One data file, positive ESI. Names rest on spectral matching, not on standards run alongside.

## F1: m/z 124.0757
53.038,100% = C4H5+ (loss of C3H5NO)|51.023,48% = C4H3+ (loss of C3H7NO)|80.050,35% = C5H6N+ (loss of C2H4O)|55.934,24%|51.940,21%|54.034,15% = C3H4N+ (loss of C4H6O)|57.020,15%|63.022,14% = C5H3+ (loss of C2H7NO)|50.015,12%|78.034,12% = C5H4N+ (loss of C2H6O)|52.017,11% = C3H2N+ (loss of C4H8O)|66.049,11%|57.935,10%|65.039,7% = C5H5+ (loss of C2H5NO)|54.042,6%|76.019,5%
Annotation: Ion C7H10NO+, likely [M+H]+ of C7H9NO; structure open. Elutes at 0.6 min.

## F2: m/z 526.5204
57.070,100% = C4H9+|70.065,52%|88.075,31%|71.085,18% = C5H11+|55.053,11% = C4H7+|95.084,9% = C7H11+|133.099,8% = C10H13+|115.051,8%|106.086,6%|85.100,6% = C6H13+|102.091,6%|56.049,4%|83.084,4%|103.087,4%|69.070,3%|89.078,3%|155.085,3%|226.254,3%|58.036,3%|91.055,3%|517.986,2%|85.065,2%
Annotation: Ion formula C33H68NO3+; adduct and structure open. Elutes at 3.4 min.

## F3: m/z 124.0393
51.022,100% = C4H3+ (loss of C2H3NO2)|52.018,63% = C3H2N+ (loss of C3H4O2)|52.030,62%|50.015,55%|78.033,20%|53.037,11% = C4H5+ (loss of C2HNO2)|63.020,9%|55.932,9%|81.048,8%|80.047,8%|54.031,6%|51.938,5%
Annotation: Level 2: nicotinic acid | C6H5NO2 | [M+H]+ | O=C(O)c1cccnc1. Elutes at 0.5 min.

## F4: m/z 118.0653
63.023,100% = C5H3+ (loss of C3H5N)|50.015,34%|64.028,16%|65.039,15% = C5H5+ (loss of C3H3N)|74.013,14%|51.023,9% = C4H3+ (loss of C4H5N)|61.007,9%|89.036,9%|62.012,9%|66.041,8%|75.015,4%|59.998,3%|64.986,2%
Annotation: Ion formula C8H8N+; adduct and structure open. Elutes at 1.4 min.

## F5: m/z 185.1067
65.039,100% = C5H5+|80.049,100% = C5H6N+|51.024,70% = C4H3+|66.045,50%|53.038,40% = C4H5+|139.053,36% = C11H7+ (loss of CH6N2)|54.035,30% = C3H4N+|63.021,24% = C5H3+|91.053,22% = C7H7+ (loss of C5H6N2)|140.049,21% = C10H6N+ (loss of C2H7N)|89.039,20% = C7H5+ (loss of C5H8N2)|81.053,20%|78.034,20% = C5H4N+|92.046,18%|129.060,16%|107.060,12% = C6H7N2+ (loss of C6H6)|55.040,12%|113.035,11%|75.022,11%|50.016,10%|64.030,9%|94.058,9%
Annotation: Ion C12H13N2+, likely [M+H]+ of C12H12N2; structure open. Elutes at 1.8 min.

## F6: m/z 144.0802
51.023,100% = C4H3+ (loss of C6H7N)|63.022,72% = C5H3+ (loss of C5H7N)|89.038,39% = C7H5+ (loss of C3H5N)|65.037,36% = C5H5+ (loss of C5H5N)|115.054,23% = C9H7+ (loss of CH3N)|102.033,21% = C7H4N+ (loss of C3H6)|50.014,18%|74.015,15%|77.037,11% = C6H5+ (loss of C4H5N)|76.028,11%|55.935,7%|75.024,7%|52.024,6%|91.053,6% = C7H7+ (loss of C3H3N)|59.930,6%|62.013,5%|78.046,4%|100.028,3%|64.030,3%|103.038,3%|90.901,2%|53.037,2%
Annotation: Ion formula C10H10N+; adduct and structure open. Elutes at 0.8 min.

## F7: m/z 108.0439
51.022,100% = C4H3+ (loss of C2H3NO)|53.996,72% = C2NO+ (loss of C4H6)|53.039,68% = C4H5+ (loss of C2HNO)|63.022,64% = C5H3+ (loss of CH3NO)|52.017,51% = C3H2N+ (loss of C3H4O)|50.014,42%|67.041,41%|75.009,26%|80.049,24% = C5H6N+ (loss of CO)|65.038,23% = C5H5+ (loss of HNCO)|76.016,18%|61.007,16%|62.015,16%|65.025,15%|54.031,15%|66.033,12% = C4H4N+ (loss of C2H2O)|66.046,10%|52.027,9%|61.936,7%|53.000,7%|67.016,5% = C4H3O+ (loss of C2H3N)
Annotation: Ion formula C6H6NO+; adduct and structure open. Elutes at 0.3 min.

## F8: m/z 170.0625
70.994,100% = C3H3S+ (loss of C5H9NO)|54.033,89% = C3H4N+|80.048,78% = C5H6N+ (loss of C3H6OS)|57.987,73%|58.994,68% = C2H3S+|65.039,53% = C5H5+|66.033,51% = C4H4N+|78.034,45% = C5H4N+ (loss of C3H8OS)|72.001,40%|77.039,35% = C6H5+ (loss of C2H7NOS)|70.972,35%|51.022,34% = C4H3+|103.055,24% = C8H7+ (loss of H5NOS)|74.014,23%|82.935,20%|60.044,19% = C2H6NO+|140.054,18% = C7H10NS+ (loss of CH2O)|55.936,18%|83.999,17%|76.031,17%|53.000,15%|56.050,9% = C3H6N+
Annotation: Ion C8H12NOS+, likely [M+H]+ of C8H11NOS; structure open. Elutes at 0.7 min.
Structure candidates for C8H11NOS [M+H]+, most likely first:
- 2,2-dimethyl-3,4-dihydrothieno[3,4-b][1,4]oxazine, CC1(C)CNc2cscc2O1 (13%)
- 1-amino-1-phenoxyethanethiol, CC(N)(S)Oc1ccccc1 (9%)
- 3-methyl-1-(1,3-thiazol-2-yl)but-2-en-1-ol, CC(C)=CC(O)c1nccs1 (5%)
- other (73%)

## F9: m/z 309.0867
205.074,100% = C14H9N2+|177.057,69%|151.053,56% = C12H7+|178.062,52%|117.043,50% = C7H5N2+|150.046,45%|128.047,39% = C9H6N+|206.080,38%|152.058,35%|180.080,35% = C13H10N+|140.047,29% = C10H6N+|189.055,25% = C11H9O3+|179.074,24%|203.063,24%|176.045,24%|139.051,20% = C6H7N2O2+|90.033,17% = C6H4N+|77.038,17% = C6H5+|129.056,17%|216.067,17%|66.032,15% = C4H4N+|104.048,15% = C7H6N+
Annotation: Ion C17H13N2O4+, likely [M+H]+ of C17H12N2O4; structure open. Elutes at 1.6 min.
Structure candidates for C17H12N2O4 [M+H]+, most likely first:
- Flazin, O=C(O)c1cc2c([nH]c3ccccc32)c(-c2ccc(CO)o2)n1 (36%)
- O=C(O)C(=Cc1c[nH]c2ncccc12)c1ccc2c(c1)OCO2 (4%)
- other (60%)

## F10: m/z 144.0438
51.022,100% = C4H3+ (loss of C5H3NO)|77.038,52% = C6H5+ (loss of C3HNO)|63.023,32% = C5H3+ (loss of C4H3NO)|89.038,14% = C7H5+ (loss of C2HNO)|62.014,13%|104.049,10%|78.033,8% = C5H4N+ (loss of C4H2O)|65.038,8%|50.015,7%|52.030,6%|131.062,6%|52.017,4% = C3H2N+ (loss of C6H4O)|90.044,4%|74.013,3%|92.036,3%|53.038,3%|117.059,2%|76.032,2%|91.053,2%
Annotation: Best ion formula, uncertain: C9H6NO+. Elutes at 1.7 min.

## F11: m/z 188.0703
89.038,100% = C7H5+ (loss of C4H5NO2)|115.053,77% = C9H7+ (loss of C2H3NO2)|65.038,66% = C5H5+|63.024,43% = C5H3+|91.054,35% = C7H7+ (loss of C4H3NO2)|51.023,24% = C4H3+|116.052,19%|90.045,13%|113.037,13% = C9H5+ (loss of C2H5NO2)|117.054,12%|50.014,11%|102.049,8%|88.030,6%|130.064,5% = C9H8N+ (loss of C2H2O2)|77.043,4%|128.053,4%|74.015,4%|64.031,3%|75.021,3%|92.056,3%|87.017,2%
Annotation: Ion formula C11H10NO2+; adduct and structure open. Elutes at 1.2 min.

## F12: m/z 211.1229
127.054,100% = C10H7+ (loss of C4H8N2)|154.066,78%|77.038,64% = C6H5+|128.051,48%|115.054,37% = C9H7+ (loss of C5H8N2)|101.037,33% = C8H5+|88.031,21%|140.048,20% = C10H6N+ (loss of C4H9N)|114.045,19%|51.023,16% = C4H3+|129.057,14%|102.044,14%|90.044,11%|179.062,11%|75.021,11%|126.043,10%|113.038,10% = C9H5+ (loss of C5H10N2)|74.013,9%|169.076,9% = C11H9N2+ (loss of C3H6)|78.046,8%|63.021,8%|152.048,8% = C11H6N+ (loss of C3H9N)
Annotation: Ion C14H15N2+, likely [M+H]+ of C14H14N2; structure open. Elutes at 1.3 min.
Structure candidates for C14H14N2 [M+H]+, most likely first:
- 1-propyl-9H-pyrido[3,4-b]indole, CCCc1nccc2c1[nH]c1ccccc12 (41%)
- other (59%)

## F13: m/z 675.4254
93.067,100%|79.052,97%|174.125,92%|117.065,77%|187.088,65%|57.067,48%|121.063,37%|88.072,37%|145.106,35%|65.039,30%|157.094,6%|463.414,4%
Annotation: No confident match or formula. Elutes at 3.2 min.

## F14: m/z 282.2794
55.054,100% = C4H7+|79.053,37% = C6H7+|55.017,21% = C3H3O+|69.069,17% = C5H9+|53.040,14% = C4H5+|77.037,13% = C6H5+|72.080,12% = C4H10N+|54.043,12%|110.069,11%|67.054,10% = C5H7+|57.071,10% = C4H9+|58.066,9% = C3H8N+|73.045,9%|59.035,8%|56.057,5%|81.068,4%|240.861,4%
Annotation: Ion formula C18H36NO+; adduct and structure open. May be an in-source fragment. Elutes at 2.9 min.

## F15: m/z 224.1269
77.037,100% = C6H5+|51.022,76% = C4H3+|91.054,31% = C7H7+|58.061,20%|56.963,17%|78.045,15%|55.935,12%|127.886,12%|52.027,11%|120.952,11%|70.977,11%|65.039,9% = C5H5+|56.942,7%
Annotation: Ion formula C12H18NO3+; adduct and structure open. Elutes at 0.3 min.

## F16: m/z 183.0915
77.038,100% = C6H5+|139.054,54% = C11H7+ (loss of CH4N2)|127.054,47% = C10H7+ (loss of C2H4N2)|140.048,37% = C10H6N+ (loss of C2H5N)|80.050,35% = C5H6N+|101.039,35% = C8H5+ (loss of C4H6N2)|63.023,30% = C5H3+|89.039,23% = C7H5+ (loss of C5H6N2)|87.021,23%|128.049,22% = C9H6N+ (loss of C3H5N)|113.036,21%|51.023,21% = C4H3+|108.065,20%|75.023,17%|141.053,17%|154.065,16% = C11H8N+ (loss of CH3N)|76.025,15%|88.030,14%|91.044,13%|155.069,13%|166.061,13%|110.013,12%
Annotation: Ion C12H11N2+, likely [M+H]+ of C12H10N2; structure open. Elutes at 1.7 min.
Structure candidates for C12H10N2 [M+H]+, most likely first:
- 5,10-dihydrophenazine, c1ccc2c(c1)Nc1ccccc1N2 (15%)
- other (85%)

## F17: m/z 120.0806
51.009,100%|50.001,71% = C3N+ (loss of C5H10)|73.994,39%|63.005,20%|65.019,13%|75.000,6%|52.011,5%|64.010,5%|68.008,4%|88.999,4%|66.017,3%|72.988,3%|61.999,3%
Annotation: Ion formula C8H10N+; adduct and structure open. Elutes at 1.2 min.

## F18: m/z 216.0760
51.023,100% = C4H3+|64.018,99% = C4H2N+|104.048,69% = C7H6N+|76.031,55%|103.042,51%|91.029,48% = C5H3N2+|92.035,47%|66.019,42%|129.045,40% = C8H5N2+ (loss of C3H5NO2)|105.047,37%|130.051,37%|119.047,36%|66.032,35% = C4H4N+|65.027,35%|157.066,30%|118.039,30% = C6H4N3+ (loss of C5H6O2)|50.015,30%|77.039,30% = C6H5+|64.030,28%|53.036,28%|55.036,26%|91.053,26% = C7H7+
Annotation: Best ion formula, uncertain: C11H10N3O2+. Elutes at 0.6 min.

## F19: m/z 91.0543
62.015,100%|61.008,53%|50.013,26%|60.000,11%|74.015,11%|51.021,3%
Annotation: Best ion formula, uncertain: C7H7+. Elutes at 1.4 min.

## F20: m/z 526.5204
57.070,100% = C4H9+|70.065,40%|88.075,35%|71.085,31% = C5H11+|55.054,11% = C4H7+|69.070,9% = C5H9+|73.028,8% = C3H5O2+|67.055,8% = C5H7+|85.103,8%|81.068,5% = C6H9+|102.089,5%|95.085,4% = C7H11+|412.220,4%|86.059,4%|86.100,4%|106.086,4%|87.046,3%|476.105,3%|58.066,3%|353.792,3%|163.110,2%
Annotation: Ion formula C33H68NO3+; adduct and structure open. Elutes at 2.7 min.

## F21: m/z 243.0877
77.039,100% = C6H5+|70.065,31%|91.054,19% = C7H7+|103.054,18% = C8H7+|51.022,17% = C4H3+|89.037,10% = C7H5+|63.023,9% = C5H3+|117.059,8%|102.033,7% = C7H4N+|116.048,6% = C8H6N+|78.040,6%|65.038,6% = C5H5+|76.031,5%|75.023,4%|57.020,4%|84.030,4%|104.055,4%|146.055,3%|97.038,3%|90.035,3%|79.055,2%|216.077,2%
Annotation: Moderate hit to lumichrome, Cc1cc2nc3nc(O)nc(O)c3nc2cc1C; C12H10N4O2 as [M+H]+. The formula is firmer than the structure. Elutes at 1.3 min.

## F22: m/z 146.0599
51.023,100% = C4H3+ (loss of C5H5NO)|77.038,44% = C6H5+ (loss of C3H3NO)|89.038,33% = C7H5+ (loss of C2H3NO)|63.023,30% = C5H3+ (loss of C4H5NO)|65.037,17% = C5H5+ (loss of C4H3NO)|50.015,15%|64.031,13%|62.015,12%|52.025,12%|104.048,11% = C7H6N+ (loss of C2H2O)|131.058,9%|91.053,6% = C7H7+ (loss of C2HNO)|75.024,6%|78.042,6%|55.042,4%|105.053,4%|53.037,4%|61.007,3%|76.019,3%|74.016,3%|90.041,2%
Annotation: Ion formula C9H8NO+; adduct and structure open. Elutes at 1.4 min.

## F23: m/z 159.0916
51.023,100% = C4H3+|89.038,76% = C7H5+ (loss of C3H6N2)|63.022,71% = C5H3+ (loss of C5H8N2)|77.038,62% = C6H5+ (loss of C4H6N2)|64.029,41%|50.015,22%|90.044,18%|91.052,18% = C7H7+ (loss of C3H4N2)|78.041,17%|130.061,17%|115.052,12%|52.029,11%|87.019,11%|75.022,10%|62.016,10%|107.060,8% = C6H7N2+ (loss of C4H4)|101.039,8% = C8H5+ (loss of C2H6N2)|66.035,8%|79.056,7%|86.015,5%|74.013,5%|103.055,5% = C8H7+ (loss of C2H4N2)
Annotation: Ion C10H11N2+, likely [M+H]+ of C10H10N2; structure open. Elutes at 1.2 min.

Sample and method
Source: Antarctic bacteria
Instrument: Agilent QTOF
Sample metadata: treatment: lipopolysaccharide (LPS); medium: YES
Title: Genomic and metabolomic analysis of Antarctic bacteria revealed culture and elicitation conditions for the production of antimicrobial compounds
Keywords: Metabolome, Antarctic, Bacteria
